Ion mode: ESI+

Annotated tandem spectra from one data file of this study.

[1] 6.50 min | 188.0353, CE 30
70.066[13];
79.016[47] "C3H4NaO+";
96.006[226] "C2H3NNaO2+ loss of C3H8OS";
97.014[51];
124.037[918] "C4H7NNaO2+ loss of CH4OS";
143.014[80] "C4H8NaO2S+ loss of CH3NO";
152.953[13];
171.009[64] "C5H8NaO3S+ loss of NH3";
188.035[999] "precursor"
Identity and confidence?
Best structure, with high confidence: Methionine sulfoxide, C[S+]([O-])CCC(N)C(=O)O (C5H11NO3S, [M+Na]+). Likely class: Carboxylic acids and derivatives.
Structure candidates for C5H11NO3S [M+Na]+, most likely first: Methionine sulfoxide, C[S+]([O-])CCC(N)C(=O)O 0.93; other 0.07

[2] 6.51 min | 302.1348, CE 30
70.066[999] "C4H8N+";
71.069[30];
127.087[87] "C6H11N2O+";
144.066[11];
148.060[19];
155.081[136] "C7H11N2O2+";
174.087[13];
185.092[22];
187.071[12];
205.082[40] "C7H13N2O5+ loss of C5H7NO";
213.087[30];
213.106[12];
242.113[11];
245.113[17];
284.124[19];
302.134[330] "precursor"
What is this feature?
Ion C12H20N3O6+, likely [M+H]+ of C12H19N3O6; structure open.

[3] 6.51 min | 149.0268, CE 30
55.018[5];
57.034[204] "C3H5O+ loss of C2H4O2S";
61.011[197] "C2H5S+ loss of C3H4O3";
62.991[105] "CH3OS+ loss of C4H6O2";
65.006[493] "CH5OS+ loss of C4H4O2";
65.039[6];
68.026[31];
69.034[11];
73.011[16];
75.027[44] "C3H7S+ loss of C2H2O3";
81.001[5];
85.029[85] "C4H5O2+ loss of CH4OS";
86.037[45];
91.022[20];
101.006[5];
101.024[5];
103.022[6];
103.039[35] "C4H7O3+ loss of CH2S";
120.995[14];
121.032[191] "C4H9O2S+ loss of CO";
131.016[10];
149.027[999] "precursor"
Annotation?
Ion formula C5H9O3S+; adduct and structure open.

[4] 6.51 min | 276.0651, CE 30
72.081[14];
101.017[999] "C3H5N2S+";
129.012[54] "C4H5N2OS+";
130.050[21];
147.022[32];
148.060[11];
195.113[11];
230.059[93] "C8H12N3O3S+ loss of CH2O2";
258.054[94] "C9H12N3O4S+ loss of H2O";
276.065[549] "precursor"
Best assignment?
Ion C9H14N3O5S+, likely [M+H]+ of C9H13N3O5S; structure open. Likely class: Carboxylic acids and derivatives.
Structure candidates for C9H13N3O5S [M+H]+, most likely first: NC1=NC(C(=O)NC(CCC(=O)O)C(=O)O)CS1 (in silico) 0.21; other 0.79

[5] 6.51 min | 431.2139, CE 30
55.055[13];
60.045[37];
70.066[999] "C4H8N+";
72.081[127] "C4H10N+";
84.045[15];
86.097[17];
98.060[24];
102.055[12];
116.071[14];
126.055[16];
130.050[18];
148.060[66] "C5H10NO4+";
157.097[131] "C7H13N2O2+";
167.082[13];
169.133[130] "C9H17N2O+";
170.045[10];
185.092[148] "C8H13N2O3+";
197.128[119] "C10H17N2O2+";
199.071[19];
203.102[20];
217.082[59] "C8H13N2O5+";
235.092[184] "C8H15N2O6+";
284.160[21];
314.134[16];
332.145[302] "C13H22N3O7+ loss of C5H9NO";
413.202[27];
431.213[794] "precursor"
Best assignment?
Ion C18H31N4O8+, likely [M+H]+ of C18H30N4O8; structure open. Likely class: Polypeptides.
Structure candidates for C18H30N4O8 [M+H]+, most likely first: CC(C)C(N)C(=O)N1CCCC1C(=O)NC(CO)C(=O)NC(CCC(=O)O)C(=O)O (in silico) 0.20; other 0.80

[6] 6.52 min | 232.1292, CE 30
55.055[61] "C4H7+";
72.081[999] "C4H10N+";
74.024[18];
87.056[74] "C3H7N2O+";
88.040[10];
116.035[17];
133.061[613] "C4H9N2O3+ loss of C5H9NO";
215.103[80] "C9H15N2O4+ loss of NH3";
232.129[48] "precursor"
Annotation?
Ion C9H18N3O4+, likely [M+H]+ of C9H17N3O4; structure open. Likely class: Carboxylic acids and derivatives.
Structure candidates for C9H17N3O4 [M+H]+, most likely first: H-Val-Asn-OH, CC(C)C(N)C(=O)NC(CC(N)=O)C(=O)O 0.48; other 0.52

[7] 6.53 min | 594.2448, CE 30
56.050[68] "C3H6N+";
70.066[34];
74.061[34];
84.045[53] "C4H6NO+";
86.097[170] "C5H12N+";
102.055[31];
110.071[30];
127.087[96] "C6H11N2O+";
132.102[100] "C6H14NO2+";
138.055[999] "C7H8NO2+";
155.081[146] "C7H11N2O2+";
199.071[31];
201.123[29];
202.053[198] "C8H12NO3S+";
213.087[45] "C9H13N2O4+";
219.080[268] "C8H15N2O3S+";
245.077[29];
256.129[53] "C11H18N3O4+";
277.085[42];
284.124[66] "C12H18N3O5+";
348.122[139] "C13H22N3O6S+";
358.161[48] "C15H24N3O7+";
376.171[135] "C15H26N3O8+";
399.151[37];
463.149[233] "C17H27N4O9S+";
530.245[36];
576.232[77];
594.243[459] "precursor"
Annotation?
Ion C23H40N5O11S+, likely [M+H]+ of C23H39N5O11S; structure open.

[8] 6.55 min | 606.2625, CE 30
56.050[185] "C3H6N+";
74.061[819] "C3H8NO+";
84.045[470] "C4H6NO+";
86.097[291] "C5H12N+";
88.040[132] "C3H6NO2+";
101.071[164] "C4H9N2O+";
102.055[432] "C4H8NO2+";
132.102[197] "C6H14NO2+";
140.070[474] "C7H10NO2+";
168.065[303] "C8H10NO3+";
181.060[269] "C8H9N2O3+";
185.092[211] "C8H13N2O3+";
197.128[143] "C10H17N2O2+";
199.071[195] "C8H11N2O4+";
203.102[999] "C8H15N2O4+";
217.082[627] "C8H13N2O5+";
227.066[173] "C9H11N2O5+";
231.097[751] "C9H15N2O5+";
243.134[258] "C11H19N2O4+";
245.076[933] "C9H13N2O6+";
261.144[106] "C11H21N2O5+";
346.124[634];
358.159[138];
376.171[485] "C15H26N3O8+";
457.156[139] "C18H25N4O10+";
475.166[829] "C18H27N4O11+";
588.248[134];
606.261[912] "precursor"
Best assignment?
Ion C24H40N5O13+, likely [M+H]+ of C24H39N5O13; structure open. Likely class: Carboxylic acids and derivatives.

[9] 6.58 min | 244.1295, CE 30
70.066[999] "C4H8N+";
84.045[27];
101.071[18];
115.087[20];
130.050[165] "C5H8NO3+";
147.076[492] "C5H11N2O3+ loss of C5H7NO";
227.102[83] "C10H15N2O4+ loss of NH3";
244.129[441] "precursor"
Annotation?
Ion formula C10H18N3O4+; adduct and structure open. Likely class: Carboxylic acids and derivatives. Possibly formed in the source.

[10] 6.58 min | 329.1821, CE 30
70.066[49] "C4H8N+";
71.069[12];
84.045[62] "C4H6NO+";
84.081[425] "C5H10N+";
86.097[46] "C5H12N+";
98.097[9];
101.017[67];
101.071[9];
101.108[17];
102.055[12];
110.060[18] "C6H8NO+";
120.066[19] "C4H10NO3+";
127.087[11];
129.012[9];
129.102[254] "C6H13N2O+";
130.086[266] "C6H12NO2+";
147.113[202] "C6H15N2O2+";
155.081[135] "C7H11N2O2+";
182.101[11];
183.076[23] "C8H11N2O3+";
198.087[13];
199.072[21] "C8H11N2O4+";
200.139[13];
216.098[14];
218.150[28] "C9H20N3O3+";
228.134[10];
312.155[20] "C14H22N3O5+ loss of NH3";
329.181[999] "precursor"
Annotation?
Ion formula C14H25N4O5+; adduct and structure open.

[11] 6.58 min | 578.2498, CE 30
56.050[78] "C3H6N+";
70.066[874] "C4H8N+";
86.097[117] "C5H12N+";
88.040[20];
101.024[97] "C4H5O3+";
136.039[59] "C7H6NO2+";
153.066[24];
154.050[57] "C7H8NO3+";
157.061[20];
164.034[54] "C8H6NO3+";
171.076[120] "C7H11N2O3+";
176.038[17];
181.061[35];
182.045[611] "C8H8NO4+";
183.149[812] "C10H19N2O+";
199.071[25];
211.144[268] "C11H19N2O2+";
219.134[36];
221.059[23];
246.043[77] "C9H12NO5S+";
263.069[264] "C9H15N2O5S+";
298.176[26];
316.186[999] "C14H26N3O5+";
360.122[29];
409.208[24];
445.211[115];
473.206[470] "C20H33N4O7S+";
578.249[299] "precursor"
Which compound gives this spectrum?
Ion C23H40N5O10S+, likely [M+H]+ of C23H39N5O10S; structure open. Likely class: Polypeptides.
Structure candidates for C23H39N5O10S [M+H]+, most likely first: CCC(C)C(NC(=O)C1CCCN1C(=O)C(CCS(C)=O)NC(=O)C(N)CC(=O)O)C(=O)NC(CO)C(=O)O (in silico) 0.17; CC(C)CC(NC(=O)C1CCCN1C(=O)C(CCS(C)=O)NC(=O)C(N)CC(=O)O)C(=O)NC(CO)C(=O)O (in silico) 0.03; other 0.80

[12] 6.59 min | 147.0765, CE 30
84.045[39];
90.055[999] "C3H8NO2+ loss of C2H3NO";
101.071[108] "C4H9N2O+ loss of CH2O2";
123.964[16];
130.050[19];
147.076[18] "precursor"
Identity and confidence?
Ion formula C5H11N2O3+; adduct and structure open. Likely class: Carboxylic acids and derivatives. Possibly formed in the source.

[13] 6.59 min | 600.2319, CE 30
70.066[74] "C4H8N+";
86.097[28] "C5H12N+";
110.021[14];
128.032[36] "C3H7NNaO3+";
129.102[28] "C6H13N2O+";
203.115[20] "C10H16N2NaO+";
221.090[51] "C9H14N2NaO3+";
288.168[194];
290.183[14];
295.126[55];
316.162[43];
334.173[73] "C15H25N3NaO4+";
336.117[39] "C13H19N3NaO6+";
336.152[86];
338.169[36];
342.178[19];
359.155[23];
359.205[28];
403.195[160];
421.205[244];
431.190[30];
449.200[70] "C19H30N4NaO7+";
467.194[15];
485.203[32];
518.222[38];
519.206[14];
536.232[437] "C22H35N5NaO9+ loss of CH4OS";
600.230[999] "precursor"
Annotation?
Ion C23H39N5NaO10S+, likely [M+Na]+ of C23H39N5O10S; structure open. Likely class: Polypeptides. Another ion of the same compound would help confirm this.

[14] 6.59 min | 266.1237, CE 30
69.034[18];
70.066[19];
86.061[106] "C4H8NO+";
87.044[114];
96.045[11] "C5H6NO+";
97.029[74] "C5H5O2+";
98.060[191] "C5H8NO+";
104.071[42] "C4H10NO2+";
109.029[19] "C6H5O2+";
116.071[84] "C5H10NO2+";
126.055[13] "C6H8NO2+";
127.039[24] "C6H7O3+";
128.071[49] "C6H10NO2+";
144.065[19] "C6H10NO3+";
146.081[11] "C6H12NO3+";
151.047[11];
164.070[27] "C9H10NO2+";
169.058[19];
182.081[116] "C9H12NO3+ loss of CH8O4";
194.081[54] "C10H12NO3+ loss of H8O4";
212.091[42] "C10H14NO4+ loss of 3 H2O";
230.102[250] "C10H16NO5+ loss of 2 H2O";
248.112[999] "C10H18NO6+ loss of H2O";
266.124[137] "precursor"
Which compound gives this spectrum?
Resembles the [M+H]+ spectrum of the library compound (O=CC(NCC(O)CO)C(O)C(O)C(O)CO, m/z 254.1234); the precursor differs by +C. So [M+H]+ of C10H19NO7. Treat the relationship as a lead only.

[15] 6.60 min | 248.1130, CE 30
62.027[11];
69.034[28] "C4H5O+";
70.066[41] "C4H8N+";
81.034[13];
84.045[15] "C4H6NO+";
85.029[17] "C4H5O2+";
86.060[149] "C4H8NO+";
87.044[190] "C4H7O2+";
96.045[23] "C5H6NO+";
97.029[135] "C5H5O2+";
98.060[297] "C5H8NO+";
104.071[64] "C4H10NO2+";
109.028[25] "C6H5O2+";
110.060[20] "C6H8NO+";
112.076[9];
116.071[129] "C5H10NO2+";
124.075[11];
126.055[17] "C6H8NO2+";
127.039[25] "C6H7O3+";
128.070[73] "C6H10NO2+";
144.065[29] "C6H10NO3+";
162.076[13];
164.070[40] "C9H10NO2+ loss of CH8O4";
182.081[168] "C9H12NO3+ loss of CH6O3";
194.081[63] "C10H12NO3+ loss of 3 H2O";
212.091[67] "C10H14NO4+ loss of 2 H2O";
230.102[360] "C10H16NO5+ loss of H2O";
248.112[999] "precursor"
What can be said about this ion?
Ion formula C10H18NO6+; adduct and structure open. Likely class: Carboxylic acids and derivatives. Co-elutes with 14, which gives this ion as a fragment: possibly formed in the source.

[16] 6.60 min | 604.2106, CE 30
70.029[86] "C3H4NO+";
70.066[111] "C4H8N+";
74.061[117] "C3H8NO+";
84.045[667] "C4H6NO+";
88.040[165] "C3H6NO2+";
102.055[999] "C4H8NO2+";
130.050[265] "C5H8NO3+";
140.071[232] "C7H10NO2+";
148.060[344] "C5H10NO4+";
167.082[167] "C8H11N2O2+";
181.061[193] "C8H9N2O3+";
185.056[216] "C7H9N2O4+";
185.092[157] "C8H13N2O3+";
195.076[199] "C9H11N2O3+";
199.071[139] "C8H11N2O4+";
213.087[197] "C9H13N2O4+";
217.082[75] "C8H13N2O5+";
227.066[230] "C9H11N2O5+";
228.050[79] "C9H10NO6+";
245.077[528] "C9H13N2O6+";
263.087[650] "C9H15N2O7+";
324.118[86] "C14H18N3O6+";
342.130[118] "C14H20N3O7+";
374.119[111] "C14H20N3O9+";
439.146[91];
457.156[588];
586.199[88] "C23H32N5O13+ loss of H2O";
604.206[87] "precursor"
Identity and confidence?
Ion C23H34N5O14+, likely [M+H]+ of C23H33N5O14; structure open. Likely class: Polypeptides.
Structure candidates for C23H33N5O14 [M+H]+, most likely first: CC(O)C(NC(=O)C1CCC(=O)N1)C(=O)NC(CCC(=O)O)C(=O)NC(CC(=O)O)C(=O)NC(CCC(=O)O)C(=O)O (in silico) 0.13; other 0.87

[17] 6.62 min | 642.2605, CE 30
70.066[163] "C4H8N+";
86.097[69] "C5H12N+";
116.071[14] "C5H10NO2+";
152.032[41] "C5H7NNaO3+";
167.081[30] "C8H11N2O2+";
170.042[33] "C5H9NNaO4+";
184.108[25] "C8H14N3O2+";
196.060[21];
211.105[17];
212.103[149] "C9H14N3O3+";
213.087[15] "C9H13N2O4+";
230.112[15];
255.131[21];
294.142[26];
299.084[35];
322.137[17];
327.166[154];
338.168[48];
340.147[35] "C10H22N5O8+";
366.163[65] "C12H24N5O8+";
384.173[80];
467.211[47];
469.190[36];
495.205[40];
513.216[208] "C20H34N4NaO10+";
598.232[26] "C23H37N5NaO12+ loss of C2H4O";
624.249[22] "C25H39N5NaO12+ loss of H2O";
642.258[999] "precursor"
Which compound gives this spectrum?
Ion C25H41N5NaO13+, likely [M+Na]+ of C25H41N5O13; structure open. Likely class: Polypeptides. Another ion of the same compound would help confirm this.

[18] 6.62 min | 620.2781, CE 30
70.066[52] "C4H8N+";
74.061[83] "C3H8NO+";
84.045[396] "C4H6NO+";
86.097[741] "C5H12N+";
102.055[373] "C4H8NO2+";
130.050[178] "C5H8NO3+";
142.122[128] "C8H16NO+";
148.060[364] "C5H10NO4+";
152.107[63] "C9H14NO+";
167.081[77] "C8H11N2O2+";
187.144[127] "C9H19N2O2+";
195.076[93] "C9H11N2O3+";
197.128[374] "C10H17N2O2+";
203.102[116] "C8H15N2O4+";
213.087[151] "C9H13N2O4+";
215.139[131] "C10H19N2O3+";
231.097[190] "C9H15N2O5+";
241.081[312] "C10H13N2O5+";
259.092[369] "C10H15N2O6+";
277.103[129] "C10H17N2O7+";
326.170[194];
344.181[107] "C15H26N3O6+";
388.134[114] "C15H22N3O9+";
406.145[180] "C15H24N3O10+";
455.212[50] "C19H35O12+";
473.223[313];
602.267[98] "C25H40N5O12+ loss of H2O";
620.277[999] "precursor"
Which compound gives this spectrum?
Ion C25H42N5O13+, likely [M+H]+ of C25H41N5O13; structure open. Likely class: Polypeptides.
Structure candidates for C25H41N5O13 [M+H]+, most likely first: CC(C)CC(N)C(=O)NC(C(=O)NC(CCC(=O)O)C(=O)NC(CCC(=O)O)C(=O)NC(CCC(=O)O)C(=O)O)C(C)O (in silico) 0.09; CCC(C)C(N)C(=O)NC(C(=O)NC(CCC(=O)O)C(=O)NC(CCC(=O)O)C(=O)NC(CCC(=O)O)C(=O)O)C(C)O (in silico) 0.04; other 0.87

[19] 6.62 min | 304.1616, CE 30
60.045[77] "C2H6NO+";
60.056[75];
70.066[263] "C4H8N+";
72.081[36] "C4H10N+";
86.097[15] "C5H12N+";
102.055[70] "C4H8NO2+";
110.071[13];
112.039[16] "C5H6NO2+";
112.087[109] "C5H10N3+";
113.071[24] "C5H9N2O+";
114.103[36] "C5H12N3+";
115.087[46] "C5H11N2O+";
116.071[175] "C5H10NO2+";
130.050[42] "C5H8NO3+";
130.061[13];
130.097[40] "C5H12N3O+";
157.097[12];
158.092[291] "C6H12N3O2+";
175.119[350] "C6H15N4O2+";
185.092[24] "C8H13N2O3+";
210.087[33] "C9H12N3O3+ loss of C2H10N2O2";
227.102[12];
227.113[15] "C9H15N4O3+ loss of C2H7NO2";
256.140[40] "C10H18N5O3+ loss of CH4O2";
268.141[12];
270.108[16];
286.151[82] "C11H20N5O4+ loss of H2O";
304.161[999] "precursor"
Which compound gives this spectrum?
Ion C11H22N5O5+, likely [M+H]+ of C11H21N5O5; structure open. Likely class: Carboxylic acids and derivatives.

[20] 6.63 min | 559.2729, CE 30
70.066[448] "C4H8N+";
84.045[20];
84.081[23];
86.097[209] "C5H12N+";
101.071[12];
115.087[20];
129.066[11];
129.102[62] "C6H13N2O+";
130.050[64] "C5H8NO3+";
147.076[244] "C5H11N2O3+";
147.113[11];
175.071[16];
185.055[14];
203.066[15];
215.139[13];
226.119[18];
226.155[26];
227.102[55] "C10H15N2O4+";
244.129[999] "C10H18N3O4+";
244.165[20];
245.132[11];
298.139[12];
357.213[30];
357.249[16];
413.203[17];
559.271[167] "precursor"
Annotation?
Ion formula C23H39N6O10+; adduct and structure open. Likely class: Polypeptides.

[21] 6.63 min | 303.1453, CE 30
83.061[43] "C4H7N2+";
93.045[33] "C5H5N2+";
110.072[999] "C5H8N3+";
120.081[13] "C8H10N+";
138.066[66];
156.077[64] "C6H10N3O2+";
212.118[21];
257.139[54] "C14H17N4O+ loss of CH2O2";
285.134[130] "C15H17N4O2+ loss of H2O";
303.144[300] "precursor"
Which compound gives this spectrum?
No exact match. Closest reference: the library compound, O=C(Cc1ccccc1)NC(Cc1cnc[nH]1)C(=O)O ([M+H]+ 274.1186), shifted by +29.0265 (+CH3N). Likely C15H18N4O3, observed as [M+H]+. The formula is firmer than the structure.

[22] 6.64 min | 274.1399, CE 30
60.045[28];
70.066[999] "C4H8N+";
72.081[45] "C4H10N+";
84.081[11];
98.060[12];
106.050[27];
116.071[212] "C5H10NO2+";
131.082[18];
141.102[331] "C7H13N2O+";
156.077[19];
159.077[18];
169.097[345] "C8H13N2O2+";
171.149[13];
184.116[10];
185.092[33];
187.071[12];
203.102[610] "C8H15N2O4+ loss of C3H5NO";
214.127[16];
230.113[13];
256.129[59] "C11H18N3O4+ loss of H2O";
274.138[197] "precursor"
Best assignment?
Ion C11H20N3O5+, likely [M+H]+ of C11H19N3O5; structure open. Likely class: Polypeptides.
Structure candidates for C11H19N3O5 [M+H]+, most likely first: Pro-Ala-Ser, CC(NC(=O)C1CCCN1)C(=O)NC(CO)C(=O)O 0.16; Ala-Pro-Ser, CC(N)C(=O)N1CCCC1C(=O)NC(CO)C(=O)O 0.05; other 0.79
